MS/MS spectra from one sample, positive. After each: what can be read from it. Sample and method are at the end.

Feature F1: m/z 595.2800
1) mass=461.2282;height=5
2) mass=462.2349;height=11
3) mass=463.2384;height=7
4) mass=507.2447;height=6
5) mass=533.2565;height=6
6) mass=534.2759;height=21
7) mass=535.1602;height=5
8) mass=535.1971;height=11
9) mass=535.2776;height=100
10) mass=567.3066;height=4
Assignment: Not annotated. RT 21.1 min.

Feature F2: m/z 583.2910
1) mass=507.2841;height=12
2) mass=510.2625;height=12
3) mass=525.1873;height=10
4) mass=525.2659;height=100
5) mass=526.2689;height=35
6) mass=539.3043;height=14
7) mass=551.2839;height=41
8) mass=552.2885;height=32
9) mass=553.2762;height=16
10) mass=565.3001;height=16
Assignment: Unknown. RT 21.2 min.

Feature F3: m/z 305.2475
1) mass=79.0541;height=7 (C6H7+)
2) mass=81.0697;height=100 (C6H9+)
3) mass=95.0853;height=7 (C7H11+)
4) mass=109.0646;height=53 (C7H9O+ (loss of C13H24O))
5) mass=109.1011;height=11 (C8H13+ (loss of C12H20O2))
6) mass=115.0752;height=10 (C6H11O2+ (loss of C14H22))
7) mass=123.1168;height=9 (C9H15+ (loss of C11H18O2))
8) mass=137.1325;height=8 (C10H17+ (loss of C10H16O2))
9) mass=174.1489;height=17
10) mass=305.2434;height=7
Assignment: Ion formula C20H33O2+; adduct and structure open. RT 19.8 min.

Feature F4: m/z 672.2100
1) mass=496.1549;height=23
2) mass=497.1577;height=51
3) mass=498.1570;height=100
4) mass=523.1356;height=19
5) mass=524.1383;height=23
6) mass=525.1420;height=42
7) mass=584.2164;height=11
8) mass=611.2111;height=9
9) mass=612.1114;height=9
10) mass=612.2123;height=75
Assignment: No annotation. RT 22.0 min.

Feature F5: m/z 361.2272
1) mass=133.1013;height=2
2) mass=146.0965;height=2
3) mass=160.1122;height=66 (C11H14N+)
4) mass=161.1156;height=4
5) mass=188.1071;height=100 (C12H14NO+ (loss of C12H15N))
6) mass=189.1105;height=7
7) mass=331.1810;height=1
8) mass=346.2043;height=2
9) mass=361.2274;height=37 (C24H29N2O+ (precursor))
Assignment: Ion C24H29N2O+, likely [M+H]+ of C24H28N2O; structure open. RT 19.4 min.
Possible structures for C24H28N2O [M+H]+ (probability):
  CN1C(=CC2C(=O)C(C)(C)c3ccccc3N2C)C(C)(C)c2ccccc21, p=26%
  CN1C2=CC3(OC2C(C)(C)c2ccccc21)N(C)c1ccccc1C3(C)C, p=11%
  CN(C)c1ccc(C=C2CCCC(=Cc3ccc(N(C)C)cc3)C2=O)cc1, p=5%
  not listed, p=58%

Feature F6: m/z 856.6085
1) mass=79.0541;height=15 (C6H7+)
2) mass=91.0541;height=23 (C7H7+)
3) mass=100.1120;height=79 (C6H14N+)
4) mass=144.1020;height=79 (C7H14NO2+)
5) mass=162.1127;height=26 (C7H16NO3+)
6) mass=200.1284;height=25 (C10H18NO3+)
7) mass=528.3687;height=47 (C32H50NO5+)
8) mass=529.3726;height=18
9) mass=546.3790;height=100 (C32H52NO6+)
10) mass=547.3993;height=43 (C33H55O6+)
Assignment: Level 3: DGTS 44:12 | C54H81NO7 | [M+H]+. Only the total of carbons and double bonds is known. RT 20.6 min.

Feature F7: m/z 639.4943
1) mass=106.0502;height=3
2) mass=116.0344;height=10 (C4H6NO3+)
3) mass=135.1175;height=3
4) mass=145.0610;height=100 (C5H9N2O3+)
5) mass=237.2215;height=9 (C16H29O+)
6) mass=266.2473;height=4 (C17H32NO+)
7) mass=310.2388;height=11
8) mass=363.2687;height=3
9) mass=381.2747;height=14 (C21H37N2O4+)
10) mass=399.2844;height=6 (C21H39N2O5+)
Assignment: Ion C36H67N2O7+, likely [M+H]+ of C36H66N2O7; structure open. Class: Carboxylic acids and derivatives. RT 22.7 min.
Possible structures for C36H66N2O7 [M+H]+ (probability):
  CC(C)CCCCCCCC=CCCC(=O)OC(CCCCCCCCCCC(C)C)CC(=O)NCC(=O)NC(CO)C(=O)O, p=50%
  CCCCCC=CCCCCCCCC(=O)OC(CCCCCCCC)CCCCCCC(=O)NCC(=O)NC(CO)C(=O)O, p=14%
  not listed, p=36%

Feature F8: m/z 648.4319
1) mass=59.0490;height=7 (C3H7O+)
2) mass=117.0546;height=100 (C5H9O3+)
3) mass=118.0580;height=15
4) mass=121.0649;height=11 (C8H9O+)
5) mass=147.0807;height=8 (C10H11O+)
6) mass=165.0913;height=6 (C10H13O2+)
7) mass=233.1902;height=20 (C16H25O+)
8) mass=234.1931;height=13
9) mass=277.2163;height=13 (C18H29O2+)
10) mass=278.2197;height=9
Assignment: Ion C33H62NO11+, likely [M+NH4]+ of C33H58O11; structure open. Class: Benzene and substituted derivatives. RT 19.6 min.
Possible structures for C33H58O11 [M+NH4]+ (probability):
  COC(=O)COCCOCCOCCOCCOCCOCCOCCOCCOc1ccc(C(C)(C)CC(C)(C)C)cc1 (in silico), p=19%
  CCCCCCCCc1ccc(OCCOCCOCCOCCOCCOCCOCCOCCOCC(=O)OC)cc1, p=4%
  not listed, p=77%

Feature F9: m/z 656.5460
1) mass=100.1120;height=31 (C6H14N+)
2) mass=144.1021;height=28 (C7H14NO2+)
3) mass=162.1127;height=11 (C7H16NO3+)
4) mass=325.2737;height=13 (C20H37O3+)
5) mass=428.3377;height=42 (C24H46NO5+)
6) mass=429.3417;height=11
7) mass=446.3482;height=100 (C24H48NO6+)
8) mass=447.3509;height=28
9) mass=551.2475;height=11
10) mass=598.3006;height=9
Assignment: Ion C38H74NO7+, likely [M+H]+ of C38H73NO7; structure open. Class: Glycerolipids. RT 20.6 min.
Possible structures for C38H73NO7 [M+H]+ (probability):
  CCCCCCCCCCCCCC(=O)OCC(COCC(C[N+](C)(C)C)C(=O)[O-])OC(=O)CCCCCCCCCCCCC, p=16%
  not listed, p=84%

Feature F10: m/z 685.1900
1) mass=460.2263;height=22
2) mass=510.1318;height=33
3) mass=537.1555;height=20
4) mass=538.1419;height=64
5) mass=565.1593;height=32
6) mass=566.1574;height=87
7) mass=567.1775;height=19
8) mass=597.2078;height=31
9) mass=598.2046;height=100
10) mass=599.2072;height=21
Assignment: No confident match or formula. RT 21.7 min.

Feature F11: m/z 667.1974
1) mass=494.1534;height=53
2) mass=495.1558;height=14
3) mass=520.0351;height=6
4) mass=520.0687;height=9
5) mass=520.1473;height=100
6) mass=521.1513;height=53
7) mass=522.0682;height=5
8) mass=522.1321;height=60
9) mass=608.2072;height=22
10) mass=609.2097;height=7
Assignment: No annotation. RT 22.2 min.

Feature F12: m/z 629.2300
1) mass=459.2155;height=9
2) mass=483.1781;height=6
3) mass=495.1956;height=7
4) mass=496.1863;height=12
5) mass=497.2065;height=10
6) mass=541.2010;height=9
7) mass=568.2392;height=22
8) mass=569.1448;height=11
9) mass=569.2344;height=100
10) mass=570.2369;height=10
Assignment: No annotation. RT 21.9 min.

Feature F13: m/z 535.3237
1) mass=155.0316;height=3 (C5H8NaO4+)
2) mass=155.0681;height=1 (C6H12NaO3+)
3) mass=183.0627;height=2 (C7H12NaO4+)
4) mass=199.0578;height=3 (C7H12NaO5+)
5) mass=271.1155;height=2 (C11H20NaO6+)
6) mass=409.1841;height=2 (C19H30NaO8+ (loss of C9H18))
7) mass=449.2152;height=8 (C22H34NaO8+ (loss of C6H14))
8) mass=450.2178;height=2
9) mass=463.2144;height=1
10) mass=535.3248;height=100 (C28H48NaO8+ (precursor))
Assignment: Ion C28H48NaO8+, likely [M+Na]+ of C28H48O8; structure open. Class: Benzene and substituted derivatives. RT 20.3 min.

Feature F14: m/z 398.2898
1) mass=59.0490;height=7 (C3H7O+)
2) mass=71.0854;height=19 (C5H11+)
3) mass=85.1011;height=17 (C6H13+)
4) mass=117.0546;height=100 (C5H9O3+)
5) mass=121.0648;height=9 (C8H9O+)
6) mass=133.0649;height=10 (C9H9O+)
7) mass=135.0806;height=6 (C9H11O+)
8) mass=149.0962;height=15 (C10H13O+)
9) mass=177.0911;height=7 (C11H13O2+)
10) mass=247.2057;height=5 (C17H27O+ (loss of C5H13NO4))
Assignment: Ion C22H40NO5+, likely [M+NH4]+ of C22H36O5; structure open. RT 20.5 min.

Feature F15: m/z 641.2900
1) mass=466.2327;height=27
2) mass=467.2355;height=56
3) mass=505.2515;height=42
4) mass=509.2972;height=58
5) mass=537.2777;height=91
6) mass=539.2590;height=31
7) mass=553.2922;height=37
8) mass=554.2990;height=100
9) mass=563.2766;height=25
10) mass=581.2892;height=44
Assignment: Not annotated. RT 21.5 min.

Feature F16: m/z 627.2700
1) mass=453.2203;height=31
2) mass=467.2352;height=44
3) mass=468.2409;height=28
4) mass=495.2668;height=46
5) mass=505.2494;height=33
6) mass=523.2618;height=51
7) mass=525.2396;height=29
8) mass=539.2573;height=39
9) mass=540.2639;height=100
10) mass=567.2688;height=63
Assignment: No confident match or formula. RT 20.7 min.

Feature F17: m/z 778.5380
1) mass=86.0962;height=21 (C5H12N+)
2) mass=98.9839;height=2
3) mass=104.1069;height=1
4) mass=105.1136;height=1
5) mass=124.9998;height=15 (C2H6O4P+)
6) mass=172.0666;height=2
7) mass=180.1583;height=2
8) mass=184.0733;height=100 (C5H15NO4P+)
9) mass=299.0302;height=1
10) mass=653.1337;height=2
Assignment: phosphatidylcholine; PC 36:6; C44H76NO8P; [M+H]+. Sum composition; the individual chains are not resolved. RT 22.6 min.

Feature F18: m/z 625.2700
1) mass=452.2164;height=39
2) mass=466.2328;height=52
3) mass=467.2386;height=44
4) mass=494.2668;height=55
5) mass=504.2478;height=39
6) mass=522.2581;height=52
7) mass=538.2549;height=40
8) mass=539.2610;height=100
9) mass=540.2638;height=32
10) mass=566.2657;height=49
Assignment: Unassigned. RT 20.8 min.

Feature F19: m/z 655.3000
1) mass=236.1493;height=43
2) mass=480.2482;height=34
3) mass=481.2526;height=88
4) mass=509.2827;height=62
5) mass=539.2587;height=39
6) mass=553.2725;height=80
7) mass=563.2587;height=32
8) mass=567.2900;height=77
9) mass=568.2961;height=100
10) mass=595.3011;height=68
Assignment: No annotation. RT 21.8 min.

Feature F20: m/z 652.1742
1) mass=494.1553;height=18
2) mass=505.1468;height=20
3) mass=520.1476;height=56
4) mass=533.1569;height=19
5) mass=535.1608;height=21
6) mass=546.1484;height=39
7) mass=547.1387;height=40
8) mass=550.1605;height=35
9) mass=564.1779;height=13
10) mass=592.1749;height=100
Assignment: No confident match or formula. RT 21.0 min.

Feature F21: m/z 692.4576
1) mass=57.0697;height=6 (C4H9+)
2) mass=59.0490;height=9 (C3H7O+)
3) mass=89.0595;height=6 (C4H9O2+)
4) mass=117.0546;height=100 (C5H9O3+)
5) mass=121.0647;height=12 (C8H9O+)
6) mass=147.0803;height=9 (C10H11O+)
7) mass=165.0910;height=7 (C10H13O2+)
8) mass=184.0734;height=7
9) mass=233.1900;height=29 (C16H25O+)
10) mass=277.2163;height=16 (C18H29O2+)
Assignment: Ion C35H66NO12+, likely [M+NH4]+ of C35H62O12; structure open. Class: Benzene and substituted derivatives. RT 19.5 min.
Possible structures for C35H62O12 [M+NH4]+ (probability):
  COC(=O)COCCOCCOCCOCCOCCOCCOCCOCCOCCOc1ccc(C(C)(C)CC(C)(C)C)cc1 (in silico), p=20%
  CCCCCCCCc1ccc(OCCOCCOCCOCCOCCOCCOCCOCCOCCOCC(=O)OC)cc1, p=6%
  not listed, p=74%

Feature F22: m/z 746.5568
1) mass=100.1117;height=14 (C6H14N+)
2) mass=104.1068;height=100 (C5H14NO+)
3) mass=105.1105;height=8
4) mass=132.1019;height=38 (C6H14NO2+)
5) mass=144.1022;height=12 (C7H14NO2+)
6) mass=443.3633;height=7
7) mass=460.3737;height=12
8) mass=461.3669;height=18
9) mass=503.3690;height=7
10) mass=521.3799;height=11
Assignment: Ion C44H76NO8+, likely [M+H]+ of C44H75NO8; structure open. Class: Glycerolipids. RT 20.6 min.

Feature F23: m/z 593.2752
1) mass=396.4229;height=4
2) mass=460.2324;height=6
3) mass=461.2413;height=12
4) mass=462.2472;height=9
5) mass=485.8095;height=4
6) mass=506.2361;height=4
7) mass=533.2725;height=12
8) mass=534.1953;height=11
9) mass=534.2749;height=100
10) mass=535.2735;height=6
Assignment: No annotation. RT 21.3 min.

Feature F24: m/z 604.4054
1) mass=57.0698;height=5 (C4H9+)
2) mass=59.0490;height=9 (C3H7O+)
3) mass=87.0439;height=5 (C4H7O2+)
4) mass=117.0547;height=100 (C5H9O3+)
5) mass=121.0649;height=12 (C8H9O+)
6) mass=147.0807;height=8 (C10H11O+)
7) mass=161.0812;height=5 (C7H13O4+)
8) mass=165.0913;height=7 (C10H13O2+)
9) mass=233.1903;height=26 (C16H25O+)
10) mass=277.2166;height=17 (C18H29O2+)
Assignment: Ion C31H58NO10+, likely [M+NH4]+ of C31H54O10; structure open. Class: Benzene and substituted derivatives. RT 19.6 min.
Possible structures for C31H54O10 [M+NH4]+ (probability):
  COC(=O)COCCOCCOCCOCCOCCOCCOCCOc1ccc(C(C)(C)CC(C)(C)C)cc1 (in silico), p=17%
  CCCCCCCCc1ccc(OCCOCCOCCOCCOCCOCCOCCOCC(=O)OC)cc1, p=10%
  not listed, p=73%

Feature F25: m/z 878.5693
1) mass=68.9234;height=3
2) mass=86.0963;height=29 (C5H12N+)
3) mass=98.9836;height=4 (H4O4P+)
4) mass=124.9995;height=25 (C2H6O4P+)
5) mass=184.0733;height=100 (C5H15NO4P+)
6) mass=279.7255;height=3
7) mass=285.3315;height=3
8) mass=670.2339;height=3
9) mass=715.1631;height=3
10) mass=821.9807;height=3
Assignment: [M+H]+ of PC 44:12, C52H80NO8P (rule-based lipid annotation). RT 22.4 min.

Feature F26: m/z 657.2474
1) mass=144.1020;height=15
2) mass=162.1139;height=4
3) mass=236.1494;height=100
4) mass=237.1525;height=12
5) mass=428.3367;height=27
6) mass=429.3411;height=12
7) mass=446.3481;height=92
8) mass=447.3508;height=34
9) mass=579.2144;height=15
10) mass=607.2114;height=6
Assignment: Not annotated. RT 22.5 min.

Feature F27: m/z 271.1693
1) mass=149.0599;height=77 (C9H9O2+ (loss of C9H14))
2) mass=149.0960;height=7 (C10H13O+ (loss of C8H10O))
3) mass=159.1169;height=5 (C12H15+ (loss of C6H8O2))
4) mass=173.0963;height=6 (C12H13O+ (loss of C6H10O))
5) mass=187.1120;height=4 (C13H15O+ (loss of C5H8O))
6) mass=189.1275;height=4 (C13H17O+ (loss of C5H6O))
7) mass=213.1276;height=5 (C15H17O+ (loss of C3H6O))
8) mass=215.1069;height=7 (C14H15O2+ (loss of C4H8))
9) mass=229.1587;height=9 (C16H21O+ (loss of C2H2O))
10) mass=271.1696;height=100 (C18H23O2+ (precursor))
Assignment: Ion formula C18H23O2+; adduct and structure open. RT 19.6 min.

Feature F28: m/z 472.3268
1) mass=57.0697;height=5 (C4H9+)
2) mass=59.0489;height=7 (C3H7O+)
3) mass=117.0544;height=100 (C5H9O3+)
4) mass=118.0577;height=5
5) mass=121.0646;height=20 (C8H9O+)
6) mass=147.0804;height=7 (C10H11O+)
7) mass=161.0807;height=5 (C7H13O4+)
8) mass=165.0910;height=10 (C10H13O2+)
9) mass=233.1899;height=19 (C16H25O+)
10) mass=277.2161;height=9 (C18H29O2+ (loss of C7H17NO5))
Assignment: Ion C25H46NO7+, likely [M+NH4]+ of C25H42O7; structure open. Class: Benzene and substituted derivatives. RT 19.8 min.
Possible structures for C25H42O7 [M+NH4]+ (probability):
  COC(=O)COCCOCCOCCOCCOc1ccc(C(C)(C)CC(C)(C)C)cc1 (in silico), p=21%
  CCCCCCCCc1ccc(OCCOCCOCCOCCOCC(=O)OC)cc1, p=4%
  not listed, p=75%

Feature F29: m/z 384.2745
1) mass=57.0698;height=7 (C4H9+)
2) mass=59.0490;height=5 (C3H7O+)
3) mass=117.0546;height=100 (C5H9O3+)
4) mass=121.0648;height=8 (C8H9O+)
5) mass=133.0648;height=9 (C9H9O+)
6) mass=135.0807;height=5 (C9H11O+)
7) mass=149.0962;height=14 (C10H13O+)
8) mass=177.0913;height=9 (C11H13O2+)
9) mass=233.1902;height=5 (C16H25O+ (loss of C5H13NO4))
10) mass=255.1231;height=6 (C13H19O5+ (loss of C8H19N))
Assignment: Ion C21H38NO5+, likely [M+NH4]+ of C21H34O5; structure open. Class: Benzene and substituted derivatives. RT 19.9 min.
Possible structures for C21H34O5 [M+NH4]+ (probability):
  COC(=O)COCCOCCOc1ccc(C(C)(C)CC(C)(C)C)cc1 (in silico), p=17%
  not listed, p=83%

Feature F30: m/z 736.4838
1) mass=57.0697;height=6 (C4H9+)
2) mass=59.0490;height=10 (C3H7O+)
3) mass=87.0439;height=6 (C4H7O2+)
4) mass=89.0595;height=5 (C4H9O2+)
5) mass=117.0545;height=100 (C5H9O3+)
6) mass=121.0647;height=12 (C8H9O+)
7) mass=147.0804;height=10 (C10H11O+)
8) mass=184.0731;height=5
9) mass=233.1900;height=28 (C16H25O+)
10) mass=277.2162;height=14 (C18H29O2+)
Assignment: Ion C37H70NO13+, likely [M+NH4]+ of C37H66O13; structure open. RT 19.5 min.
Possible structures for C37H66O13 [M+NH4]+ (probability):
  CCCCCCCCc1ccc(OCCOCCOCCOCCOCCOCCOCCOCCOCCOCCOCC(=O)OC)cc1, p=21%
  COC(=O)COCCOCCOCCOCCOCCOCCOCCOCCOCCOCCOc1ccc(C(C)(C)CC(C)(C)C)cc1 (in silico), p=7%
  not listed, p=72%

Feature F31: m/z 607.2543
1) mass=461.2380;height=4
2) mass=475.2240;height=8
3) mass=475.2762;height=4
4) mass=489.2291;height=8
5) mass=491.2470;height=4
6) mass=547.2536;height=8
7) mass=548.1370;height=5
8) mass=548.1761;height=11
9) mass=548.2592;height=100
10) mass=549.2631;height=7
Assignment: No confident match or formula. RT 21.2 min.

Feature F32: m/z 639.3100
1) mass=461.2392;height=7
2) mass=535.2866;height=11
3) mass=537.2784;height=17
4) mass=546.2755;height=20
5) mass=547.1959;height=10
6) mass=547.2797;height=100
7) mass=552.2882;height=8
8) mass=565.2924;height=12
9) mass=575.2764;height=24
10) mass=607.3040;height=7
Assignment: No annotation. RT 22.0 min.

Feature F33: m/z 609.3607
1) mass=155.0319;height=73 (C5H8NaO4+)
2) mass=155.0683;height=52 (C6H12NaO3+)
3) mass=183.0636;height=43 (C7H12NaO4+)
4) mass=199.0581;height=100 (C7H12NaO5+)
5) mass=199.0942;height=50 (C8H16NaO4+)
6) mass=243.0851;height=39
7) mass=260.0871;height=38
8) mass=271.1157;height=56 (C11H20NaO6+)
9) mass=359.1691;height=63 (C17H27O8+)
10) mass=551.2862;height=77
Assignment: Ion C31H54NaO10+, likely [M+Na]+ of C31H54O10; structure open. RT 19.6 min.
Possible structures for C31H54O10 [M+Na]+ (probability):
  CCCCCCCCc1ccc(OCCOCCOCCOCCOCCOCCOCCOCC(=O)OC)cc1, p=16%
  COC(=O)COCCOCCOCCOCCOCCOCCOCCOc1ccc(C(C)(C)CC(C)(C)C)cc1 (in silico), p=7%
  not listed, p=77%

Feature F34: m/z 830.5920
1) mass=91.0541;height=26 (C7H7+)
2) mass=100.1119;height=100 (C6H14N+)
3) mass=144.1020;height=92 (C7H14NO2+)
4) mass=162.1125;height=36 (C7H16NO3+)
5) mass=200.1282;height=28 (C10H18NO3+)
6) mass=502.3696;height=28
7) mass=520.3825;height=72
8) mass=521.3865;height=39 (C34H51NO3+•)
9) mass=546.4011;height=37
10) mass=547.4037;height=22
Assignment: DGTS or DGTA betaine lipid; DGTS 42:11; C52H79NO7; [M+H]+. Only the total of carbons and double bonds is known. RT 20.4 min.

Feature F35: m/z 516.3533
1) mass=57.0698;height=5 (C4H9+)
2) mass=59.0490;height=8 (C3H7O+)
3) mass=117.0547;height=100 (C5H9O3+)
4) mass=118.0580;height=5
5) mass=121.0649;height=15 (C8H9O+)
6) mass=147.0807;height=7 (C10H11O+)
7) mass=161.0811;height=6 (C7H13O4+)
8) mass=165.0913;height=11 (C10H13O2+)
9) mass=233.1904;height=22 (C16H25O+)
10) mass=277.2166;height=15 (C18H29O2+)
Assignment: Ion C27H50NO8+, likely [M+NH4]+ of C27H46O8; structure open. Class: Benzene and substituted derivatives. RT 19.7 min.
Possible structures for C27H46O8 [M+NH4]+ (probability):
  COC(=O)COCCOCCOCCOCCOCCOc1ccc(C(C)(C)CC(C)(C)C)cc1 (in silico), p=23%
  not listed, p=77%

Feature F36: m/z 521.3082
1) mass=141.0160;height=2 (C4H6NaO4+)
2) mass=185.0421;height=2 (C6H10NaO5+)
3) mass=229.0683;height=1 (C8H14NaO6+)
4) mass=246.0712;height=1
5) mass=257.0996;height=1 (C10H18NaO6+)
6) mass=395.1677;height=1 (C18H28NaO8+ (loss of C9H18))
7) mass=435.1990;height=4 (C21H32NaO8+ (loss of C6H14))
8) mass=463.3027;height=10 (C25H44NaO6+ (loss of C2H2O2))
9) mass=464.3060;height=3
10) mass=521.3083;height=100 (C27H46NaO8+ (precursor))
Assignment: Ion C27H46NaO8+, likely [M+Na]+ of C27H46O8; structure open. Class: Benzene and substituted derivatives. RT 19.4 min.

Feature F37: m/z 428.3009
1) mass=57.0697;height=5 (C4H9+)
2) mass=59.0490;height=6 (C3H7O+)
3) mass=87.0439;height=9 (C4H7O2+)
4) mass=117.0546;height=100 (C5H9O3+)
5) mass=118.0579;height=4
6) mass=121.0647;height=14 (C8H9O+)
7) mass=135.0805;height=4 (C9H11O+)
8) mass=165.0911;height=11 (C10H13O2+)
9) mass=233.1901;height=11 (C16H25O+ (loss of C7H17NO5))
10) mass=277.2164;height=8 (C18H29O2+ (loss of C5H13NO4))
Assignment: Ion C23H42NO6+, likely [M+NH4]+ of C23H38O6; structure open. Class: Benzene and substituted derivatives. RT 19.9 min.
Possible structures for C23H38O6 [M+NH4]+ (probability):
  COC(=O)COCCOCCOCCOc1ccc(C(C)(C)CC(C)(C)C)cc1 (in silico), p=20%
  CCCCCCCCc1ccc(OCCOCCOCCOCC(=O)OC)cc1, p=4%
  not listed, p=76%

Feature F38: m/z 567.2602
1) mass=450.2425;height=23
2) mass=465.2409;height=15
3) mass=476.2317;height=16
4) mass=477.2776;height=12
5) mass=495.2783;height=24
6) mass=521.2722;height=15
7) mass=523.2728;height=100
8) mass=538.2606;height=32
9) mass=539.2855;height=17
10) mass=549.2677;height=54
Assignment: No confident match or formula. RT 20.6 min.

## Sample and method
Source given for the study: environmental samples
Mass spectrometer: Q Exactive
Preparation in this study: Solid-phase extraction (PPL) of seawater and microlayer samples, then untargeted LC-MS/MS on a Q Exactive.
Material: total organic matter
Setting: seaspray mesocosm
Extract: solid-phase extraction (PPL)
Data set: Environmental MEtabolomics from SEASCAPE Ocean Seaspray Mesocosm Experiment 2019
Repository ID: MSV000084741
